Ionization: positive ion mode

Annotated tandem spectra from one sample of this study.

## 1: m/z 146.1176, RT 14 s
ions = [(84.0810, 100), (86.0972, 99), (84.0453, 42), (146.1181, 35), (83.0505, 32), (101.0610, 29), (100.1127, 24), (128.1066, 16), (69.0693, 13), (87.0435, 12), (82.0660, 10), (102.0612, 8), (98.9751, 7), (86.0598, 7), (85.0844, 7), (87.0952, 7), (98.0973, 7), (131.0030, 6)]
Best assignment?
The ion is C7H16NO2+.
Peak formulas, by exact mass: 69.0693 = C5H9+ loss of C2H7NO2; 82.0660 = C5H8N+ loss of C2H8O2; 84.0453 = C4H6NO+ loss of C3H10O; 84.0810 = C5H10N+ loss of C2H6O2; 86.0598 = C4H8NO+ loss of C3H8O; 86.0972 = C5H12N+ loss of C2H4O2; 87.0435 = C4H7O2+ loss of C3H9N; 98.0973 = C6H12N+ loss of CH4O2; 100.1127 = C6H14N+ loss of CH2O2; 128.1066 = C7H14NO+ loss of H2O; 146.1181 = precursor

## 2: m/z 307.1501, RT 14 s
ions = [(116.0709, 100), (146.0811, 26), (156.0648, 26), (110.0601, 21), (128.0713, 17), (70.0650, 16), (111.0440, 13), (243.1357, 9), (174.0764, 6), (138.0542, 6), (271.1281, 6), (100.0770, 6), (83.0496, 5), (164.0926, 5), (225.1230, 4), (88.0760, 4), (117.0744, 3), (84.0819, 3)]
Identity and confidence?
C12H23N2O7+; most likely C12H22N2O7 as [M+H]+. No structure assigned.
Peak formulas, by exact mass: 70.0650 = C4H8N+; 83.0496 = C5H7O+; 110.0601 = C6H8NO+ loss of C6H15NO6; 111.0440 = C6H7O2+ loss of C6H16N2O5; 116.0709 = C5H10NO2+ loss of C7H13NO5; 128.0713 = C6H10NO2+ loss of C6H13NO5; 138.0542 = C7H8NO2+ loss of C5H15NO5; 146.0811 = C6H12NO3+ loss of C6H11NO4; 156.0648 = C7H10NO3+ loss of C5H13NO4; 164.0926 = C6H14NO4+ loss of C6H9NO3; 174.0764 = C7H12NO4+ loss of C5H11NO3; 225.1230 = C11H17N2O3+ loss of CH6O4
Ranked candidates for C12H22N2O7 [M+H]+: 4-amino-4,6-dideoxyglucose-alanopine, CC(NC(C)C(=O)NC1C(C)OC(O)C(O)C1O)C(=O)O 45%; not listed 55%

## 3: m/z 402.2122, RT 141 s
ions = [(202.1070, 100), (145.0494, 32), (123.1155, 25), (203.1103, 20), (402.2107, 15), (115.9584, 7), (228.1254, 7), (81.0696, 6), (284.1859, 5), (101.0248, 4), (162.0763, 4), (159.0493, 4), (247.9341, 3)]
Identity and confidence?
C19H32NO8+; most likely C19H31NO8 as [M+H]+. No structure assigned.
Peak formulas, by exact mass: 81.0696 = C6H9+; 145.0494 = C6H9O4+; 202.1070 = C9H16NO4+; 284.1859 = C15H26NO4+ loss of C4H6O4; 402.2107 = precursor
Ranked candidates for C19H31NO8 [M+H]+: CC1(C)CC(OC(=O)CCC(=O)O)CC(C)(C)N1CCOC(=O)CCC(=O)O (in silico) 22%; not listed 78%

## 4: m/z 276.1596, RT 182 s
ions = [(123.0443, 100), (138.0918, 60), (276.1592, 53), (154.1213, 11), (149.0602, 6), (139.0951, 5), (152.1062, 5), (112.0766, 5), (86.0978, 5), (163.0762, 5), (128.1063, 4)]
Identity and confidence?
C16H22NO3+; most likely C16H21NO3 as [M+H]+. No structure assigned.
Peak formulas, by exact mass: 112.0766 = C6H10NO+ loss of C10H12O2; 123.0443 = C7H7O2+ loss of C9H15NO; 128.1063 = C7H14NO+ loss of C9H8O2; 138.0918 = C8H12NO+ loss of C8H10O2; 149.0602 = C9H9O2+ loss of C7H13NO; 152.1062 = C9H14NO+ loss of C7H8O2; 163.0762 = C10H11O2+ loss of C6H11NO; 276.1592 = precursor
Ranked candidates for C16H21NO3 [M+H]+: O=C(C=CCCc1ccc(O)c(O)c1)N1CCCCC1 (in silico) 18%; not listed 82%

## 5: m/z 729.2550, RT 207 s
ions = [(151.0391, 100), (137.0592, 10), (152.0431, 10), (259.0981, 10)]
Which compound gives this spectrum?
The ion is C40H41O13+.
Peak formulas, by exact mass: 137.0592 = C8H9O2+; 151.0391 = C8H7O3+

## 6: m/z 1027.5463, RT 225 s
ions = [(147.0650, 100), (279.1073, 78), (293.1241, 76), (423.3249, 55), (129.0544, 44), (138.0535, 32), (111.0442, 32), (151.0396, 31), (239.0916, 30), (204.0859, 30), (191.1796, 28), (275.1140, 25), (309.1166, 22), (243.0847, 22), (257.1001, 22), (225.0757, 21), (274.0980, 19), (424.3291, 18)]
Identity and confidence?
C52H83O20+; most likely C52H82O20 as [M+H]+. No structure assigned.
Peak formulas, by exact mass: 111.0442 = C6H7O2+; 129.0544 = C6H9O3+; 147.0650 = C6H11O4+; 151.0396 = C8H7O3+; 191.1796 = C14H23+; 225.0757 = C11H13O5+; 239.0916 = C12H15O5+; 279.1073 = C11H19O8+; 293.1241 = C12H21O8+; 423.3249 = C29H43O2+
Ranked candidates for C52H82O20 [M+H]+: C=C1CCC2(C(=O)OC3OC(CO)C(O)C(O)C3O)CCC3(C)C(=CCC4C5(C)CCC(OC6OCC(O)C(O)C6OC6OC(C)C(O)C(OC7OC(C)C(O)C(O)C7O)C6O)C(C)(C)C5CCC43C)C2C1 (in silico) 17%; C=C1CCC2(C(=O)O)CCC3(C)C(=CCC4C5(C)CCC(OC6OCC(O)C(O)C6OC6OC(C)C(O)C(OC7OC(CO)C(O)C(OC8OC(C)C(O)C(O)C8O)C7O)C6O)C(C)(C)C5CCC43C)C2C1 8%; not listed 75%

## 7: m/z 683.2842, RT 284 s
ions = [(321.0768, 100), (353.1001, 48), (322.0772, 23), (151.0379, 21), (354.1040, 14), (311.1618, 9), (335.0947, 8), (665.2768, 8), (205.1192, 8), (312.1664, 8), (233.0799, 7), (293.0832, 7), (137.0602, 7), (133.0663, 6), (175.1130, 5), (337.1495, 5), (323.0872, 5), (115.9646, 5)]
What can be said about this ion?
Formula C31H36F2N10O6 ([M+H]+), rings plus double bonds: 18. No structure assigned.
Peak formulas, by exact mass: 133.0663 = C6H10FO2+; 175.1130 = C9H16FO2+; 312.1664 = C13H22N5O4+; 665.2768 = C31H35F2N10O5+ loss of H2O

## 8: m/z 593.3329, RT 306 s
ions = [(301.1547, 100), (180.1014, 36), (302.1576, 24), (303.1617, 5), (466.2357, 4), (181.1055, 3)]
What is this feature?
C33H45N4O6+; most likely C33H44N4O6 as [M+H]+. No structure assigned.
Peak formulas, by exact mass: 180.1014 = C10H14NO2+; 301.1547 = C17H21N2O3+
Ranked candidates for C33H44N4O6 [M+H]+: Urobilinogen, CCC1=C(C)C(Cc2[nH]c(Cc3[nH]c(CC4NC(=O)C(C)=C4CC)c(C)c3CCC(=O)O)c(CCC(=O)O)c2C)NC1=O 45%; not listed 55%

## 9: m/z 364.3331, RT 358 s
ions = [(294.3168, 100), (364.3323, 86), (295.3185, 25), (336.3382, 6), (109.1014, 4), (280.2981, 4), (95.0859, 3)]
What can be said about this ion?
The ion is C22H42N3O+.
Peak formulas, by exact mass: 109.1014 = C8H13+; 294.3168 = C20H40N+ loss of C2H2N2O; 336.3382 = C21H42N3+ loss of CO; 364.3323 = precursor

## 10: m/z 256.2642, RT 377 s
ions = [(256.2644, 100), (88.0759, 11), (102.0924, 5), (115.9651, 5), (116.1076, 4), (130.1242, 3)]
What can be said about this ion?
C16H34NO+; most likely C16H33NO as [M+H]+. No structure assigned.
Peak formulas, by exact mass: 88.0759 = C4H10NO+ loss of C12H24; 102.0924 = C5H12NO+ loss of C11H22; 116.1076 = C6H14NO+ loss of C10H20; 256.2644 = precursor
Ranked candidates for C16H33NO [M+H]+: Palmitamide, CCCCCCCCCCCCCCCC(N)=O 28%; not listed 72%

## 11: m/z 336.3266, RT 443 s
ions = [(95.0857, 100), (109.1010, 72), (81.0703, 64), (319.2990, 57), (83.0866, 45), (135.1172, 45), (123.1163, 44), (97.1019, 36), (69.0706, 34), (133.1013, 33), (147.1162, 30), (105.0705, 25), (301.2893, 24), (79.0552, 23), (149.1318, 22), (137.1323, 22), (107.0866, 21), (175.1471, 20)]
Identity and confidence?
C22H42NO+; most likely C22H41NO as [M+H]+. No structure assigned.
Peak formulas, by exact mass: 69.0706 = C5H9+; 79.0552 = C6H7+; 81.0703 = C6H9+; 95.0857 = C7H11+; 97.1019 = C7H13+; 105.0705 = C8H9+; 107.0866 = C8H11+; 109.1010 = C8H13+; 123.1163 = C9H15+; 133.1013 = C10H13+; 135.1172 = C10H15+; 137.1323 = C10H17+ loss of C12H25NO; 147.1162 = C11H15+ loss of C11H27NO; 149.1318 = C11H17+ loss of C11H25NO; 301.2893 = C22H37+ loss of H2O + NH3; 319.2990 = C22H39O+ loss of NH3

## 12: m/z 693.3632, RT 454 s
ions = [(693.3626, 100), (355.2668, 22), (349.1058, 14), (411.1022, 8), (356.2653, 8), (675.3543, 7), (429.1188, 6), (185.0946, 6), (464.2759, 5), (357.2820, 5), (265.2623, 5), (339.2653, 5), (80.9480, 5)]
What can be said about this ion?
C39H48F3N4O4+ fits the precursor and fragments; [M+H]+ of C39H47F3N4O4. Structure not assigned.
Peak formulas, by exact mass: 185.0946 = C11H11N3+•; 349.1058 = C19H16F3O3+; 357.2820 = C19H35F2N4+; 411.1022 = C21H15F2N3O4+•; 675.3543 = C39H46F3N4O3+ loss of H2O; 693.3626 = precursor

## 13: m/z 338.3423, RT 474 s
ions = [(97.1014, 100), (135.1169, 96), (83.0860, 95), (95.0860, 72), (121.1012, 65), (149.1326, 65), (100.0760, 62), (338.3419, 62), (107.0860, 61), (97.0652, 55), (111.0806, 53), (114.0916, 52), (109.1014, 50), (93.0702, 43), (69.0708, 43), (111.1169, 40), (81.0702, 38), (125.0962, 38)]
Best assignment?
The ion is C22H44NO+. Class: Fatty Acyls.
Peak formulas, by exact mass: 69.0708 = C5H9+; 81.0702 = C6H9+; 83.0860 = C6H11+; 93.0702 = C7H9+; 95.0860 = C7H11+; 97.0652 = C6H9O+; 97.1014 = C7H13+; 100.0760 = C5H10NO+; 107.0860 = C8H11+; 109.1014 = C8H13+; 111.0806 = C7H11O+; 111.1169 = C8H15+; 114.0916 = C6H12NO+; 121.1012 = C9H13+; 125.0962 = C8H13O+; 135.1169 = C10H15+; 149.1326 = C11H17+ loss of C11H27NO; 338.3419 = precursor

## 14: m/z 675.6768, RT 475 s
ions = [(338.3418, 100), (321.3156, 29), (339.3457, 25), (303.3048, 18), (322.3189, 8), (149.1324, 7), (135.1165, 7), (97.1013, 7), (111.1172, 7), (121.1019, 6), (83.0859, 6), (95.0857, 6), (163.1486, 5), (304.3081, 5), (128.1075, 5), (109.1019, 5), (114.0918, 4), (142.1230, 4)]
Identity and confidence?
The ion is C44H87N2O2+. Class: Fatty Acyls.
Peak formulas, by exact mass: 83.0859 = C6H11+; 95.0857 = C7H11+; 97.1013 = C7H13+; 109.1019 = C8H13+; 111.1172 = C8H15+; 114.0918 = C6H12NO+; 121.1019 = C9H13+; 128.1075 = C7H14NO+; 135.1165 = C10H15+; 142.1230 = C8H16NO+; 149.1324 = C11H17+; 163.1486 = C12H19+; 303.3048 = C22H39+; 321.3156 = C22H41O+; 338.3418 = C22H44NO+

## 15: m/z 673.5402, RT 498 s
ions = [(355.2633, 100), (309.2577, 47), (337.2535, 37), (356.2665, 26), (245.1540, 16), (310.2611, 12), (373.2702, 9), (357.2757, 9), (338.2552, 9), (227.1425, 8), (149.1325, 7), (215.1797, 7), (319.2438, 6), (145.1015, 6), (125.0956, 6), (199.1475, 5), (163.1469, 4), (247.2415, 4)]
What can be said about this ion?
C42H73O6+; most likely C42H72O6 as [M+H]+. No structure assigned. Class: Steroids and steroid derivatives.
Peak formulas, by exact mass: 125.0956 = C8H13O+; 145.1015 = C11H13+; 149.1325 = C11H17+; 199.1475 = C15H19+; 215.1797 = C16H23+; 227.1425 = C16H19O+; 245.1540 = C16H21O2+; 309.2577 = C23H33+; 337.2535 = C24H33O+; 355.2633 = C24H35O2+
Ranked candidates for C42H72O6 [M+H]+: CCCCCCC(O)CCCCCCCCCCC(=O)OC1CCC2(C)C(CCC3C2CC(=O)C2(C)C(C(C)CCC(=O)O)CCC32)C1 (in silico) 9%; CCCCCCCCC=CCCCCCCCC(=O)OC1CCC2(C)C(C1)CC(O)C1C2CC(O)C2(C)C(C(C)CCC(=O)O)CCC12 7%; not listed 84%

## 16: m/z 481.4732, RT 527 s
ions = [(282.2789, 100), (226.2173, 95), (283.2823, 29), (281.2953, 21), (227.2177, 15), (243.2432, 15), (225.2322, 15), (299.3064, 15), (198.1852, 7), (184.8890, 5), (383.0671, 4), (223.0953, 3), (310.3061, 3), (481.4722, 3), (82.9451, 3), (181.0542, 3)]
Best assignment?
C30H61N2O2+; most likely C30H60N2O2 as [M+H]+. No structure assigned.
Peak formulas, by exact mass: 198.1852 = C12H24NO+; 225.2322 = C14H29N2+; 226.2173 = C14H28NO+; 243.2432 = C14H31N2O+; 281.2953 = C18H37N2+; 282.2789 = C18H36NO+ loss of C12H25NO; 299.3064 = C18H39N2O+ loss of C12H22O; 481.4722 = precursor
Ranked candidates for C30H60N2O2 [M+H]+: CCCCCCCCCCCCCCCC(=O)NCCNC(=O)CCCCCCCCCCC (in silico) 18%; not listed 82%

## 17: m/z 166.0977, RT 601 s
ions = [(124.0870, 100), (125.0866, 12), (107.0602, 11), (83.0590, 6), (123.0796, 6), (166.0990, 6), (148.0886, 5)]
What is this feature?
C8H12N3O+; most likely C8H11N3O as [M+H]+. No structure assigned.
Peak formulas, by exact mass: 107.0602 = C6H7N2+ loss of C2H5NO; 124.0870 = C6H10N3+ loss of C2H2O; 166.0990 = precursor
